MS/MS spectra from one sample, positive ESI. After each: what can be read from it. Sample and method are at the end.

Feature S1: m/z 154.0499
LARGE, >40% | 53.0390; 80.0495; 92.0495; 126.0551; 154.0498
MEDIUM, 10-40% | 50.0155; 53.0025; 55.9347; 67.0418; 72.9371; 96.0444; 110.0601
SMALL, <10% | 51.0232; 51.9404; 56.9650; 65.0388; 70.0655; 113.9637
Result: Ion C7H8NO3+, likely [M+H]+ of C7H7NO3; structure open. Confidence 0.77. Retention time: 135 s.
Assigned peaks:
  m/z 50.0155 C4H2+•
  m/z 51.0232 C4H3+
  m/z 53.0025 C3HO+
  m/z 53.0390 C4H5+
  m/z 65.0388 C5H5+ (loss of C2H3NO3)
  m/z 70.0655 C4H8N+ (loss of C3O3)
  m/z 80.0495 C5H6N+ (loss of C2H2O3)
  m/z 92.0495 C6H6N+ (loss of CH2O3)
  m/z 96.0444 C5H6NO+ (loss of C2H2O2)
  m/z 110.0601 C6H8NO+ (loss of CO2)
  m/z 126.0551 C6H8NO2+ (loss of CO)
  m/z 154.0498 C7H8NO3+ (precursor)

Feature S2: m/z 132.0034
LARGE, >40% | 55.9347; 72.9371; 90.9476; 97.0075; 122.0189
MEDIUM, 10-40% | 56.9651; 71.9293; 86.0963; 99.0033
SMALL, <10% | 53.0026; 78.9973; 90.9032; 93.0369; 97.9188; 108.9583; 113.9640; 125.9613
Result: Not annotated. Retention time: 315 s.

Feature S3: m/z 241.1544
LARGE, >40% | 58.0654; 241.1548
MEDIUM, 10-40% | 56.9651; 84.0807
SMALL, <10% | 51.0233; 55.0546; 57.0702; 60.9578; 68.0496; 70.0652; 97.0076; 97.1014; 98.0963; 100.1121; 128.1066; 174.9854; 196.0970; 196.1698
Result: The ion is C12H21N2O3+. Class: Carboxylic acids and derivatives. Confidence 1.00. Retention time: 107 s.
Ranked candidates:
  N,N-dimethyl-prolyl-proline, C[N+]1(C)CCCC1C(=O)N1CCCC1C(=O)O as [M]+: 0.30
  CN(C)CCC=CC(=O)N1CCCC1C(=O)O as [M+H]+ (in silico): 0.03
  none of these: 0.67
Assigned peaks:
  m/z 51.0233 C4H3+
  m/z 57.0702 C4H9+
  m/z 58.0654 C3H8N+
  m/z 70.0652 C4H8N+
  m/z 84.0807 C5H10N+
  m/z 128.1066 C7H14NO+
  m/z 196.0970 C10H14NO3+ (loss of C2H7N)
  m/z 241.1548 C12H21N2O3+ (precursor)

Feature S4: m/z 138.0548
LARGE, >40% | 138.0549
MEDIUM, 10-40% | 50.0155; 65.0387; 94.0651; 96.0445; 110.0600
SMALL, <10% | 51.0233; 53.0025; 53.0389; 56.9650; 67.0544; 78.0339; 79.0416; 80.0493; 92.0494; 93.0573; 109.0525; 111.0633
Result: The ion is C7H8NO2+. Class: Pyridines and derivatives. Confidence 1.00. Retention time: 77 s.
Assigned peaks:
  m/z 50.0155 C4H2+•
  m/z 51.0233 C4H3+ (loss of C3H5NO2)
  m/z 53.0025 C3HO+ (loss of C4H7NO)
  m/z 53.0389 C4H5+ (loss of C3H3NO2)
  m/z 65.0387 C5H5+ (loss of C2H3NO2)
  m/z 67.0544 C5H7+ (loss of C2HNO2)
  m/z 78.0339 C5H4N+ (loss of C2H4O2)
  m/z 79.0416 C5H5N+•
  m/z 80.0493 C5H6N+ (loss of C2H2O2)
  m/z 92.0494 C6H6N+ (loss of CH2O2)
  m/z 93.0573 C6H7N+•
  m/z 94.0651 C6H8N+ (loss of CO2)
  m/z 96.0445 C5H6NO+ (loss of C2H2O)
  m/z 110.0600 C6H8NO+ (loss of CO)
  m/z 138.0549 C7H8NO2+ (precursor)

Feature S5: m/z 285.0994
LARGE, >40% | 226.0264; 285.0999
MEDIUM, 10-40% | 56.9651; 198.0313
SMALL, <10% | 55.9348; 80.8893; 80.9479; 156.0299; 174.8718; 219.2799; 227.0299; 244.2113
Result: The ion is C14H18KN2O2+. Another ion of the same compound would help confirm this. Confidence 0.94. Retention time: 298 s.
Assigned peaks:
  m/z 198.0313 C10H9KNO+ (loss of C4H9NO)
  m/z 226.0264 C11H9KNO2+ (loss of C3H9N)
  m/z 285.0999 C14H18KN2O2+ (precursor)

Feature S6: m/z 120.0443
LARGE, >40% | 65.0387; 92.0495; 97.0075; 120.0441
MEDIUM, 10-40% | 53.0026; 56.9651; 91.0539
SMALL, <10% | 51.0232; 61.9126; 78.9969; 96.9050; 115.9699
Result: The ion is C7H6NO+. Confidence 0.90. Retention time: 169 s.
Ranked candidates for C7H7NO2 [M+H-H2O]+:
  2-Aminobenzoic acid, Nc1ccccc1C(=O)O: 0.09
  salicylamide, NC(=O)c1ccccc1O: 0.05
  none of these: 0.86
Assigned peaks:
  m/z 51.0232 C4H3+ (loss of C3H3NO)
  m/z 53.0026 C3HO+ (loss of C4H5N)
  m/z 65.0387 C5H5+ (loss of C2HNO)
  m/z 92.0495 C6H6N+ (loss of CO)
  m/z 120.0441 C7H6NO+ (precursor)

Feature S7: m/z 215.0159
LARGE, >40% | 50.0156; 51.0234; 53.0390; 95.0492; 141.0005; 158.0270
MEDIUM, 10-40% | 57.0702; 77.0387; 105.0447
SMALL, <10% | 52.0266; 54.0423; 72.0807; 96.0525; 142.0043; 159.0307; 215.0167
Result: Best formula C12H6O2S as [M+H]+; not identified further. Retention time: 82 s.
Assigned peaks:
  m/z 50.0156 C4H2+•
  m/z 51.0234 C4H3+
  m/z 215.0167 C12H7O2S+ (precursor)

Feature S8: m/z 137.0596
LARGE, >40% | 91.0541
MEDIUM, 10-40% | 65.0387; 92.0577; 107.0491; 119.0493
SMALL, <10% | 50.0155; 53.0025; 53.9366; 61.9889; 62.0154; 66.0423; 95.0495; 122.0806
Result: Ion C8H9O2+, likely [M+H]+ of C8H8O2; structure open. Confidence 0.81. Retention time: 113 s.
Ranked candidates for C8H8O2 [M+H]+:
  3,4-Dihydroxystyrene, C=Cc1ccc(O)c(O)c1: 0.16
  2-hydroxy-3-methylcyclohepta-2,4,6-trien-1-one, Cc1ccccc(=O)c1O: 0.04
  2'-Hydroxyacetophenone, CC(=O)c1ccccc1O: 0.03
  Phenylacetic acid, O=C(O)Cc1ccccc1: 0.03
  none of these: 0.74
Assigned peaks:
  m/z 53.0025 C3HO+ (loss of C5H8O)
  m/z 65.0387 C5H5+ (loss of C3H4O2)
  m/z 91.0541 C7H7+ (loss of CH2O2)
  m/z 95.0495 C6H7O+ (loss of C2H2O)
  m/z 107.0491 C7H7O+ (loss of CH2O)
  m/z 119.0493 C8H7O+ (loss of H2O)

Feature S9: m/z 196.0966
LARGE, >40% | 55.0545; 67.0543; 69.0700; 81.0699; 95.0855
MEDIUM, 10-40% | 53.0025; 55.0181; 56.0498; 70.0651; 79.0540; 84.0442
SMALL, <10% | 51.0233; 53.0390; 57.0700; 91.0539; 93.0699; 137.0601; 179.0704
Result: Ion C10H14NO3+, likely [M+H]+ of C10H13NO3; structure open. Confidence 0.95. Retention time: 251 s.
Ranked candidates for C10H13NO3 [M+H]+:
  Tyrosine methyl ester, COC(=O)C(N)Cc1ccc(O)cc1: 0.12
  none of these: 0.88
Assigned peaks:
  m/z 51.0233 C4H3+
  m/z 53.0025 C3HO+
  m/z 53.0390 C4H5+
  m/z 55.0181 C3H3O+
  m/z 55.0545 C4H7+
  m/z 56.0498 C3H6N+
  m/z 57.0700 C4H9+
  m/z 67.0543 C5H7+
  m/z 69.0700 C5H9+
  m/z 70.0651 C4H8N+
  m/z 79.0540 C6H7+
  m/z 81.0699 C6H9+
  m/z 84.0442 C4H6NO+
  m/z 91.0539 C7H7+
  m/z 93.0699 C7H9+
  m/z 95.0855 C7H11+
  m/z 137.0601 C8H9O2+ (loss of C2H5NO)
  m/z 179.0704 C10H11O3+ (loss of NH3)

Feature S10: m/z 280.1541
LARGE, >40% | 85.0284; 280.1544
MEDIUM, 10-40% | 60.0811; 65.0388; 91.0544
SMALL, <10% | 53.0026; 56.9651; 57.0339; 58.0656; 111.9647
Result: The ion is C15H22NO4+. Confidence 1.00. Retention time: 344 s.
Assigned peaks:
  m/z 58.0656 C3H8N+
  m/z 60.0811 C3H10N+
  m/z 65.0388 C5H5+
  m/z 85.0284 C4H5O2+
  m/z 91.0544 C7H7+
  m/z 280.1544 C15H22NO4+ (precursor)

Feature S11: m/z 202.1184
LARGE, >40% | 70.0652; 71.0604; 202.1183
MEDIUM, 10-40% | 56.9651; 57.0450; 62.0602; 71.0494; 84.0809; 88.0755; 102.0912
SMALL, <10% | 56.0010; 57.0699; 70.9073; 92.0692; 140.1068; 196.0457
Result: The ion is C8H16N3O3+. Class: Carboxylic acids and derivatives. Confidence 1.00. Retention time: 104 s.
Ranked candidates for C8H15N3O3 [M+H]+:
  2-Oxo-5-(3,3-dimethylguanidine-1-yl)pentanoic acid, CN(C)C(N)=NCCCC(=O)C(=O)O: 0.32
  5-(3,3'-dimethylguanidino)-2-oxopentanoate, CN=C(NC)NCCCC(=O)C(=O)O: 0.30
  none of these: 0.38
Assigned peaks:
  m/z 57.0450 C2H5N2+
  m/z 57.0699 C4H9+
  m/z 62.0602 C2H8NO+
  m/z 70.0652 C4H8N+
  m/z 71.0494 C4H7O+
  m/z 71.0604 C3H7N2+
  m/z 84.0809 C5H10N+
  m/z 88.0755 C4H10NO+
  m/z 102.0912 C5H12NO+
  m/z 202.1183 C8H16N3O3+ (precursor)

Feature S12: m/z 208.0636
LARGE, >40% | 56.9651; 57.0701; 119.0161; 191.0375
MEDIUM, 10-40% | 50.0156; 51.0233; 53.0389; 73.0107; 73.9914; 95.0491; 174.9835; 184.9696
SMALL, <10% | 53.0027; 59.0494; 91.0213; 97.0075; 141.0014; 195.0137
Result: The ion is C7H14NO4S+. Confidence 0.93. Retention time: 107 s.
Ranked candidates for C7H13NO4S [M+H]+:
  Isobuteine, CC(CSCC(N)C(=O)O)C(=O)O: 0.21
  none of these: 0.79
Assigned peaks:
  m/z 50.0156 C4H2+•
  m/z 51.0233 C4H3+
  m/z 53.0027 C3HO+
  m/z 53.0389 C4H5+
  m/z 57.0701 C4H9+
  m/z 59.0494 C3H7O+
  m/z 73.0107 C3H5S+
  m/z 91.0213 C3H7OS+
  m/z 95.0491 C6H7O+
  m/z 119.0161 C4H7O2S+ (loss of C3H7NO2)
  m/z 191.0375 C7H11O4S+ (loss of NH3)

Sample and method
Sample origin: Homo sapiens
MS platform: Q Exactive
Clinical group: first episode psychosis
Material: plasma
Project: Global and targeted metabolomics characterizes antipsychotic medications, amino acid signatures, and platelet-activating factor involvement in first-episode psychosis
